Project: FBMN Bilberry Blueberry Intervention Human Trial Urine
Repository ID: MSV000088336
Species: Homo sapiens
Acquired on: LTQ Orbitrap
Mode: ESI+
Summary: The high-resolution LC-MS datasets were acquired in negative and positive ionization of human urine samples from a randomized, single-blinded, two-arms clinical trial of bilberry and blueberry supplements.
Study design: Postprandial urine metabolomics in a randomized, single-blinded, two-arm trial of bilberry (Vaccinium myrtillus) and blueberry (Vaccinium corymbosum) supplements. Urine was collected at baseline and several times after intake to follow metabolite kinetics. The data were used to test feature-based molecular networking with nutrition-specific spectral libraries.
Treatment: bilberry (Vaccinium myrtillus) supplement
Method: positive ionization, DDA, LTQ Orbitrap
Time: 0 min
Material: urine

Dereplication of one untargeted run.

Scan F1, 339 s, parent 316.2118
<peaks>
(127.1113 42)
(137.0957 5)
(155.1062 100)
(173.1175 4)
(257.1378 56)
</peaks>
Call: Composition C16H30NO5+; not identified further.
Peak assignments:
  127.1113 C8H15O+
  137.0957 C9H13O+
  155.1062 C9H15O2+
  173.1175 C9H17O3+
  257.1378 C13H21O5+ (loss of C3H9N)

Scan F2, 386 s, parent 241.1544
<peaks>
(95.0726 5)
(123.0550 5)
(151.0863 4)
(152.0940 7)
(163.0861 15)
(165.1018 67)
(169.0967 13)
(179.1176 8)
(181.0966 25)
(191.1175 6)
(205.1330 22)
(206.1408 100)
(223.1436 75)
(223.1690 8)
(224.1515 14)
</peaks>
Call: Likely formula C12H20N2O3 ([M+H]+, ion C12H21N2O3+).
Possible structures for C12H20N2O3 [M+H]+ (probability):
  Neohydroxyaspergillic Acid, CC(C)Cc1ncc(C(O)C(C)C)n(O)c1=O: 16%
  CCC(C)(O)c1cnc(CC(C)C)c(=O)n1O: 12%
  not listed: 72%
Peak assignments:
  123.0550 C6H7N2O+
  151.0863 C8H11N2O+ (loss of C4H10O2)
  163.0861 C9H11N2O+ (loss of C3H10O2)
  165.1018 C9H13N2O+ (loss of C3H8O2)
  169.0967 C8H13N2O2+ (loss of C4H8O)
  179.1176 C10H15N2O+ (loss of C2H6O2)
  181.0966 C9H13N2O2+ (loss of C3H8O)
  191.1175 C11H15N2O+ (loss of CH6O2)
  205.1330 C12H17N2O+ (loss of 2 H2O)
  206.1408 C12H18N2O+•
  223.1436 C12H19N2O2+ (loss of H2O)
  224.1515 C12H20N2O2+•

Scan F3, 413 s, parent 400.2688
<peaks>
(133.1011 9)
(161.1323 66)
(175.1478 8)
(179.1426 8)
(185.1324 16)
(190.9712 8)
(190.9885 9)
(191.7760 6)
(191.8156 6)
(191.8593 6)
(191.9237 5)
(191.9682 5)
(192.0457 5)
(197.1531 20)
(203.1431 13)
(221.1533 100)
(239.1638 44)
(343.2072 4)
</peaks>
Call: Composition C21H38NO6+; not identified further.
Peak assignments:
  133.1011 C10H13+
  161.1323 C12H17+
  175.1478 C13H19+
  179.1426 C12H19O+
  185.1324 C14H17+
  197.1531 C12H21O2+
  203.1431 C14H19O+
  221.1533 C14H21O2+
  239.1638 C14H23O3+

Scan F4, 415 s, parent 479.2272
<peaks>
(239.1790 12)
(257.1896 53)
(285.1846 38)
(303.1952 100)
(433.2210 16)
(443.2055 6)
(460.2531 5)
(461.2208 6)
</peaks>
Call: Composition C25H35O9+; not identified further.
Possible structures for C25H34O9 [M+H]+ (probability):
  4-Hadg, CC12CCC3C(CCC4=C(OC5OC(C(=O)O)C(O)C(O)C5O)C(=O)CCC43C)C1CCC2=O: 20%
  not listed: 80%
Peak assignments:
  239.1790 C18H23+
  257.1896 C18H25O+
  285.1846 C19H25O2+
  303.1952 C19H27O3+
  433.2210 C24H33O7+ (loss of CH2O2)
  443.2055 C25H31O7+ (loss of 2 H2O)

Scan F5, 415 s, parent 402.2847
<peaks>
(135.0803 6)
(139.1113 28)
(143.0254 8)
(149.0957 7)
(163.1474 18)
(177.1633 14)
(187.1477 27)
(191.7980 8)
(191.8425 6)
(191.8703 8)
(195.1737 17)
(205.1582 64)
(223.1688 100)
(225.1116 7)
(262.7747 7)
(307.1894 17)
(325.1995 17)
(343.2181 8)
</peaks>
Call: Composition C21H40NO6+; not identified further. Likely class: Fatty Acyls.
Peak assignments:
  135.0803 C9H11O+
  139.1113 C9H15O+
  149.0957 C10H13O+
  163.1474 C12H19+
  177.1633 C13H21+
  187.1477 C14H19+
  195.1737 C13H23O+
  205.1582 C14H21O+
  223.1688 C14H23O2+
  307.1894 C18H27O4+ (loss of C3H13NO2)
  325.1995 C18H29O5+ (loss of C3H11NO)

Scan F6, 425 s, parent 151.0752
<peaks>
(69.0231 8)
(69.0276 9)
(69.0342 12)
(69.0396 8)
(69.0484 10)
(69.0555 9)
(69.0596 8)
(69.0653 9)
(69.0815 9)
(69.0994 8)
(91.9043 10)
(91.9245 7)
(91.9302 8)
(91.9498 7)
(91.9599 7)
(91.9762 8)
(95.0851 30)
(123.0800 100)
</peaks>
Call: Composition C9H11O2+; not identified further.
Possible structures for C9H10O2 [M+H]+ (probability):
  2-Ethyl-4-(2-furanyl)-2-propenal, CCC(C=O)=Cc1ccco1: 20%
  3,3-dimethyl-6-oxocyclohexa-1,4-diene-1-carbaldehyde, CC1(C)C=CC(=O)C(C=O)=C1: 4%
  3-methyl-5,6-dihydro-4H-1-benzofuran-2-one, CC1=C2CCCC=C2OC1=O: 4%
  not listed: 72%
Peak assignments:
  69.0342 C4H5O+ (loss of C5H6O)
  95.0851 C7H11+ (loss of C2O2)
  123.0800 C8H11O+ (loss of CO)

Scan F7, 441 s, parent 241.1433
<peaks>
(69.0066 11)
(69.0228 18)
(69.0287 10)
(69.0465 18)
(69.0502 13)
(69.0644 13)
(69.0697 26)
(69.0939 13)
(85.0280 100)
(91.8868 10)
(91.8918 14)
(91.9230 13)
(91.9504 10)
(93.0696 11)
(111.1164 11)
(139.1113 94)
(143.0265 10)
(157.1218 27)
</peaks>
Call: Composition C13H21O4+; not identified further.
Peak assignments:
  69.0697 C5H9+
  85.0280 C4H5O2+
  93.0696 C7H9+
  111.1164 C8H15+
  139.1113 C9H15O+
  157.1218 C9H17O2+ (loss of C4H4O2)

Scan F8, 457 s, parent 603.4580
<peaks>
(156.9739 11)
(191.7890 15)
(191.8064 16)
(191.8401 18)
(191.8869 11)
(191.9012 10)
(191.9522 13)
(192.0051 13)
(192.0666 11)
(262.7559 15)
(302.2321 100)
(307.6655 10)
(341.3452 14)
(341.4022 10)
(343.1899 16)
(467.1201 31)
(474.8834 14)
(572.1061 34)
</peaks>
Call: No confident match or formula.

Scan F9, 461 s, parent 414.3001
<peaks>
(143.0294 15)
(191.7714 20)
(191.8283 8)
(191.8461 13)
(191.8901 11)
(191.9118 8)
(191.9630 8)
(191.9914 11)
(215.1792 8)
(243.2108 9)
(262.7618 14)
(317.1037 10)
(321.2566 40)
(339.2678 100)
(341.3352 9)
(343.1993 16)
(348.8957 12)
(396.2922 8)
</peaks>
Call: Composition C26H40NO3+; not identified further. Likely class: Steroids and steroid derivatives.
Peak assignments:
  215.1792 C16H23+
  243.2108 C18H27+
  321.2566 C24H33+ (loss of C2H7NO3)
  339.2678 C24H35O+ (loss of C2H5NO2)

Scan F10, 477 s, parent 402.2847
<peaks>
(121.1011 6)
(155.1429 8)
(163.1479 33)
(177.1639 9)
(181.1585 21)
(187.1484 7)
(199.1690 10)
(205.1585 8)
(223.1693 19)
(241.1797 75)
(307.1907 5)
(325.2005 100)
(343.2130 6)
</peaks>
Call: Composition C21H40NO6+; not identified further.
Peak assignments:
  121.1011 C9H13+
  155.1429 C10H19O+
  163.1479 C12H19+
  177.1639 C13H21+
  181.1585 C12H21O+
  187.1484 C14H19+
  199.1690 C12H23O2+
  205.1585 C14H21O+
  223.1693 C14H23O2+
  241.1797 C14H25O3+
  307.1907 C18H27O4+ (loss of C3H13NO2)
  325.2005 C18H29O5+ (loss of C3H11NO)

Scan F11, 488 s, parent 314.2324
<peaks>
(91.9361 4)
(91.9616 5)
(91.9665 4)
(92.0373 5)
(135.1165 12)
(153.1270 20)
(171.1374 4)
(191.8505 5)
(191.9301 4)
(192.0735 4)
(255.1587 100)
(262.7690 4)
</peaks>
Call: Composition C17H32NO4+; not identified further.
Peak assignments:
  135.1165 C10H15+
  153.1270 C10H17O+
  171.1374 C10H19O2+
  255.1587 C14H23O4+ (loss of C3H9N)

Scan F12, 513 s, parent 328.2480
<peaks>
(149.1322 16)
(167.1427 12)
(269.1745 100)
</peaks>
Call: Composition C18H34NO4+; not identified further.
Peak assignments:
  149.1322 C11H17+
  167.1427 C11H19O+
  269.1745 C15H25O4+ (loss of C3H9N)

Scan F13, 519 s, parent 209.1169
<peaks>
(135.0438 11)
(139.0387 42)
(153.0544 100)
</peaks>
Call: Composition C12H17O3+; not identified further.
Peak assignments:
  135.0438 C8H7O2+ (loss of C4H10O)
  139.0387 C7H7O3+ (loss of C5H10)
  153.0544 C8H9O3+ (loss of C4H8)

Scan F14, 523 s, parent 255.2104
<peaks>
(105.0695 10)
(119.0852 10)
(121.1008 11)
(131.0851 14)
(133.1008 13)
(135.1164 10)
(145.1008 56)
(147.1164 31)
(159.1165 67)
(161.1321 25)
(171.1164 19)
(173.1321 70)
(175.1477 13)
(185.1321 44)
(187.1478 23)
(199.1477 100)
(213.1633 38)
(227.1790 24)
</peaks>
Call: Composition C19H27+; not identified further. Possibly formed in the source.
Peak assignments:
  105.0695 C8H9+
  119.0852 C9H11+
  121.1008 C9H13+
  131.0851 C10H11+
  133.1008 C10H13+
  135.1164 C10H15+
  145.1008 C11H13+
  147.1164 C11H15+
  159.1165 C12H15+ (loss of C7H12)
  161.1321 C12H17+ (loss of C7H10)
  171.1164 C13H15+ (loss of C6H12)
  173.1321 C13H17+ (loss of C6H10)
  175.1477 C13H19+ (loss of C6H8)
  185.1321 C14H17+ (loss of C5H10)
  187.1478 C14H19+ (loss of C5H8)
  199.1477 C15H19+ (loss of C4H8)
  213.1633 C16H21+ (loss of C3H6)
  227.1790 C17H23+ (loss of C2H4)

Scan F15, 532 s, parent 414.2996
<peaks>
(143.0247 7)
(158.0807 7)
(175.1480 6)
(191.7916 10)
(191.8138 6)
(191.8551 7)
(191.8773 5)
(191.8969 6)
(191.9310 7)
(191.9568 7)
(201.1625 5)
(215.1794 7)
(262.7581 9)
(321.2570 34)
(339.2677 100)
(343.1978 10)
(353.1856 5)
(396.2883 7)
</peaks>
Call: Composition C26H40NO3+; not identified further. Likely class: Steroids and steroid derivatives.
Peak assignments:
  158.0807 C7H12NO3+
  175.1480 C13H19+
  201.1625 C15H21+
  215.1794 C16H23+
  321.2570 C24H33+ (loss of C2H7NO3)
  339.2677 C24H35O+ (loss of C2H5NO2)
  396.2883 C26H38NO2+ (loss of H2O)

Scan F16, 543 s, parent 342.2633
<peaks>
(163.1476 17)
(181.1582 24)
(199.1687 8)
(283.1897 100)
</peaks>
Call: Composition C19H36NO4+; not identified further.
Peak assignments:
  163.1476 C12H19+
  181.1582 C12H21O+
  199.1687 C12H23O2+
  283.1897 C16H27O4+ (loss of C3H9N)

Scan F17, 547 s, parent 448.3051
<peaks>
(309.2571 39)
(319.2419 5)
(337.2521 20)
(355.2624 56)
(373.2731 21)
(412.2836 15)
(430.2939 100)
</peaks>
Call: Composition C26H42NO5+; not identified further. Likely class: Steroids and steroid derivatives.
Peak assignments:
  309.2571 C23H33+
  319.2419 C24H31+
  337.2521 C24H33O+
  355.2624 C24H35O2+ (loss of C2H7NO3)
  373.2731 C24H37O3+ (loss of C2H5NO2)
  412.2836 C26H38NO3+ (loss of 2 H2O)
  430.2939 C26H40NO4+ (loss of H2O)

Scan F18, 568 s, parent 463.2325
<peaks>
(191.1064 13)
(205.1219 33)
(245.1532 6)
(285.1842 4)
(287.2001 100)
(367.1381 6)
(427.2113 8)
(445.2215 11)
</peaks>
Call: Composition C25H35O8+; not identified further.
Peak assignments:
  191.1064 C12H15O2+
  205.1219 C13H17O2+
  245.1532 C16H21O2+
  285.1842 C19H25O2+
  287.2001 C19H27O2+
  367.1381 C18H23O8+ (loss of C7H12)
  427.2113 C25H31O6+ (loss of 2 H2O)
  445.2215 C25H33O7+ (loss of H2O)
